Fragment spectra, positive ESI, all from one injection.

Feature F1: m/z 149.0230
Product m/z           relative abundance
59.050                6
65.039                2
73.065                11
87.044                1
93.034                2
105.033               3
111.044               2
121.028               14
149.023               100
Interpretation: Composition C8H5O3+; not identified further. Confidence 1.00. Observed at 9.7 min.

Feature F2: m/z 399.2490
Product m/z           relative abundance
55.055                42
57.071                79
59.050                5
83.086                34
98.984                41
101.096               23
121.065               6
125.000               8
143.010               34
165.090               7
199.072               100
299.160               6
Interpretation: Assigned ions: 199.072 C6H16O5P+, 98.984 H4O4P+, 57.071 C4H9+, 55.055 C4H7+. Best structure, with high confidence: Tri(butoxyethyl)phosphate, CCCCOCCOP(=O)(OCCOCCCC)OCCOCCCC (C18H39O7P, [M+H]+). Likely class: Organic phosphoric acids and derivatives. Confidence 0.97. Observed at 9.7 min.
Candidates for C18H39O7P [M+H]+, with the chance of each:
  Tri(butoxyethyl)phosphate, CCCCOCCOP(=O)(OCCOCCCC)OCCOCCCC, p=97%
  something else, p=3%

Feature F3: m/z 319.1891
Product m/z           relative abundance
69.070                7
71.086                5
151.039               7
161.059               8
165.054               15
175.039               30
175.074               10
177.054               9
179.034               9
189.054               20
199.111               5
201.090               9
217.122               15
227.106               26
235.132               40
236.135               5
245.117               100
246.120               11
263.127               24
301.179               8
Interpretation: Fragments: 263.127 C15H19O4+, 245.117 C15H17O3+, 235.132 C14H19O3+, 189.054 C11H9O3+, 175.039 C10H7O3+, 165.054 C9H9O3+. Ion C19H27O4+, likely [M+H]+ of C19H26O4; structure open. Confidence 0.75. Observed at 9.7 min.

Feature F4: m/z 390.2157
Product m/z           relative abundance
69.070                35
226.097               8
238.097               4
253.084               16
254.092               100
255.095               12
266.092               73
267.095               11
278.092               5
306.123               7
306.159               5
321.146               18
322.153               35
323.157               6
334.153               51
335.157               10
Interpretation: Ion C24H28N3O2+, likely [M+H]+ of C24H27N3O2; structure open. Likely class: Indoles and derivatives. Confidence 1.00. Observed at 9.7 min.
Candidates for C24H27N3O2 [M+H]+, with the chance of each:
  C=CC(C)(C)c1[nH]c2c(CC=C(C)C)cccc2c1C=c1nc(O)c(=C)[nH]c1=O, p=12%
  C=CC(C)(C)c1[nH]c2cc(CC=C(C)C)ccc2c1C=c1nc(O)c(=C)nc1O, p=10%
  C=CC(C)(C)c1[nH]c2ccc(CC=C(C)C)cc2c1C=c1nc(O)c(=C)[nH]c1=O, p=7%
  something else, p=71%

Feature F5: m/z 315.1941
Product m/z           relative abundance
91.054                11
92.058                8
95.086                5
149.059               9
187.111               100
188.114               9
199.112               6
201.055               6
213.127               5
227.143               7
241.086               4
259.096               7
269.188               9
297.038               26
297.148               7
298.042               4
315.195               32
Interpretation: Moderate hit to 1,4a-dimethyl-9-oxo-7-propan-2-yl-3,4,10,10a-tetrahydro-2H-phenanthrene-1-carboxylic acid, CC(C)c1ccc2c(c1)C(=O)CC1C(C)(C(=O)O)CCCC21C; C20H26O3 as [M+H]+. The formula is firmer than the structure. Belongs to Lipids and lipid-like molecules / Prenol lipids. Observed at 9.7 min.

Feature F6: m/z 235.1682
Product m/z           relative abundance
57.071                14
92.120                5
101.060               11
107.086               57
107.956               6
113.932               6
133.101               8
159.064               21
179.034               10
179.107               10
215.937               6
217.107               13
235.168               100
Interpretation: Ion C15H23O2+, likely [M+H]+ of C15H22O2; structure open. Likely class: Benzene and substituted derivatives. Confidence 0.95. Observed at 9.9 min.
Candidates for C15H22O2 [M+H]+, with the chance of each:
  3,5-Ditert-butyl-4-hydroxybenzaldehyde, CC(C)(C)c1cc(C=O)cc(C(C)(C)C)c1O, p=30%
  3,5-Di-tert-butylsalicylaldehyde, CC(C)(C)c1cc(C=O)c(O)c(C(C)(C)C)c1, p=7%
  something else, p=63%

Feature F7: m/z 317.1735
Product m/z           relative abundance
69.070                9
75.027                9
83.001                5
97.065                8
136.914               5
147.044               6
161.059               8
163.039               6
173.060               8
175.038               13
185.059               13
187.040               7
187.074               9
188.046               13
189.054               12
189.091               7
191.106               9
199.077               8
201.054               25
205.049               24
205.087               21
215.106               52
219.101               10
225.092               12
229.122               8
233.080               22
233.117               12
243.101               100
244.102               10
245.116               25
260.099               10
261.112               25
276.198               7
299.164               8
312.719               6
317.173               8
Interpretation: Main product ions: 261.112 C15H17O4+, 245.116 C15H17O3+, 243.101 C15H15O3+, 215.106 C14H15O2+, 205.049 C11H9O4+, 201.054 C12H9O3+. Ion C19H25O4+, likely [M+H]+ of C19H24O4; structure open. Confidence 0.82. Observed at 9.9 min.

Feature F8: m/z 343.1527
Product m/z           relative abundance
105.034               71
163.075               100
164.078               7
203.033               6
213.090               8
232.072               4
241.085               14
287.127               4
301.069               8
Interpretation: Fragments: 287.127 C17H19O4+, 241.085 C15H13O3+, 213.090 C14H13O2+, 203.033 C11H7O4+, 163.075 C10H11O2+, 105.034 C7H5O+. Tentative composition C20H23O5+. Confidence 0.68. Observed at 9.9 min.

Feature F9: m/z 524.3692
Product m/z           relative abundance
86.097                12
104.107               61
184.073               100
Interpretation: Lipid: LPC 18:0 (C26H54NO7P, [M+H]+). Branching and the place of the chain on the backbone are not determined. Observed at 9.9 min.

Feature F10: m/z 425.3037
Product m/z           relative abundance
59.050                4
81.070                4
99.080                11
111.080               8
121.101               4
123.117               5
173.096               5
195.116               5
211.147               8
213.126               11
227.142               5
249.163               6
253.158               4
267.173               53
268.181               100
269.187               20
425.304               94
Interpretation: Composition C28H41O3+; not identified further. Likely class: Steroids and steroid derivatives. Confidence 0.94. Observed at 10.0 min.

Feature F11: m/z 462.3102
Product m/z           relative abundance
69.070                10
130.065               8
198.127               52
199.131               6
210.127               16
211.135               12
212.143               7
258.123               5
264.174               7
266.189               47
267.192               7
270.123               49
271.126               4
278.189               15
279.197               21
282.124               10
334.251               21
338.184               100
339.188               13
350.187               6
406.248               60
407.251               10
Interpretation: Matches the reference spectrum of echinulin. Formula C29H39N3O2, ion [M+H]+, structure C=CC(C)(C)c1[nH]c2c(CC=C(C)C)cc(CC=C(C)C)cc2c1CC1NC(=O)C(C)NC1=O. (Carboxylic acids and derivatives). Observed at 10.0 min.

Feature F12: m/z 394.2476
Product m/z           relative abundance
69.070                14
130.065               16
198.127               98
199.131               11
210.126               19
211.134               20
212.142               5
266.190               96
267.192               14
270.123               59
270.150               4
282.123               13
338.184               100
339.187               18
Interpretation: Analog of echinulin (C=CC(C)(C)c1[nH]c2c(CC=C(C)C)cc(CC=C(C)C)cc2c1CC1NC(=O)C(C)NC1=O); mass difference -68.0626, -C5H8. Ion C24H32N3O2+, neutral C24H31N3O2. Treat the relationship as a lead only. Observed at 10.0 min.

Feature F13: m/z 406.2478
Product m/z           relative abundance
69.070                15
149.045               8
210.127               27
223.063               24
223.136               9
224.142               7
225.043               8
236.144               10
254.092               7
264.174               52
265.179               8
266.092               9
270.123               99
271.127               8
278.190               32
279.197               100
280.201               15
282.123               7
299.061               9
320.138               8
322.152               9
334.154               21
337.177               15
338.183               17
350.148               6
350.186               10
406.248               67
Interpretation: Ion C25H32N3O2+, likely [M+H]+ of C25H31N3O2; structure open. Likely class: Carboxylic acids and derivatives. Confidence 0.98. Observed at 10.0 min.

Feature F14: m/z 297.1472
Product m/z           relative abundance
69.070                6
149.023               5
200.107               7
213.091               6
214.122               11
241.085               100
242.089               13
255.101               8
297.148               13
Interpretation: Ion C19H21O3+, likely [M+H]+ of C19H20O3; structure open. Confidence 0.92. Observed at 10.2 min.

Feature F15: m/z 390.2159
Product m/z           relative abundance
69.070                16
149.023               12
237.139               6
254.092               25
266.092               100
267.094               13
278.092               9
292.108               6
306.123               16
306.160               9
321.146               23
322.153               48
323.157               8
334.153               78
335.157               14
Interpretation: Ion C24H28N3O2+, likely [M+H]+ of C24H27N3O2; structure open. Likely class: Indoles and derivatives. Confidence 0.97. Observed at 10.2 min.
Candidates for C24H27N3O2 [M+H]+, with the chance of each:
  C=CC(C)(C)c1[nH]c2ccc(CC=C(C)C)cc2c1C=c1nc(O)c(=C)[nH]c1=O, p=8%
  C=CC(C)(C)c1[nH]c2c(CC=C(C)C)cccc2c1C=c1nc(O)c(=C)[nH]c1=O, p=6%
  C=CC(C)(C)c1[nH]c2cc(CC=C(C)C)ccc2c1C=c1nc(O)c(=C)nc1O, p=6%
  something else, p=80%

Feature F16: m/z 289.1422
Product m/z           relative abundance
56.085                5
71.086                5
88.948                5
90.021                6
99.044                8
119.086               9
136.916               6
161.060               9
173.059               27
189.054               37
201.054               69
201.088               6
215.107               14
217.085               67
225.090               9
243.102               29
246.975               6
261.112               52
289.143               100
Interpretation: Composition C17H21O4+; not identified further. Confidence 1.00. Observed at 10.3 min.

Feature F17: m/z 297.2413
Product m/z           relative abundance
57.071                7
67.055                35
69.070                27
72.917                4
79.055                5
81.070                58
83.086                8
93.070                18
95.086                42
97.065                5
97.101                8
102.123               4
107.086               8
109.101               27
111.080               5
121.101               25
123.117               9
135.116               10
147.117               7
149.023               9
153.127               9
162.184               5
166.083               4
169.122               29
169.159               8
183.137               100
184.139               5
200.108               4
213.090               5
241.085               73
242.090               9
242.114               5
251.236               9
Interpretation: Composition C18H33O3+; not identified further. Confidence 1.00. Observed at 10.3 min.

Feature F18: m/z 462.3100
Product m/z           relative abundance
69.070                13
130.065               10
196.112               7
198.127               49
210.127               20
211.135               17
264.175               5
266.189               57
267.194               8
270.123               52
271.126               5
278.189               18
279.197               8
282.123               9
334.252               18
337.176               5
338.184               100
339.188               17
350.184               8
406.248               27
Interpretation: Formula C29H39N3O2, ion [M+H]+. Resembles echinulin (C=CC(C)(C)c1[nH]c2c(CC=C(C)C)cc(CC=C(C)C)cc2c1CC1NC(=O)C(C)NC1=O) but not peak for peak; possibly an isomer. Class: Carboxylic acids and derivatives. Observed at 10.3 min.

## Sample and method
The study covers: Bacteria, Fungi
Acquired on: Q Exactive Plus
Study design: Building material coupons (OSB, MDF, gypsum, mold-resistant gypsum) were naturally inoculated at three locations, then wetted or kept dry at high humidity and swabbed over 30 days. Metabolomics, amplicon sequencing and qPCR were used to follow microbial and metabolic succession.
Material: building material coupon swab
Setting: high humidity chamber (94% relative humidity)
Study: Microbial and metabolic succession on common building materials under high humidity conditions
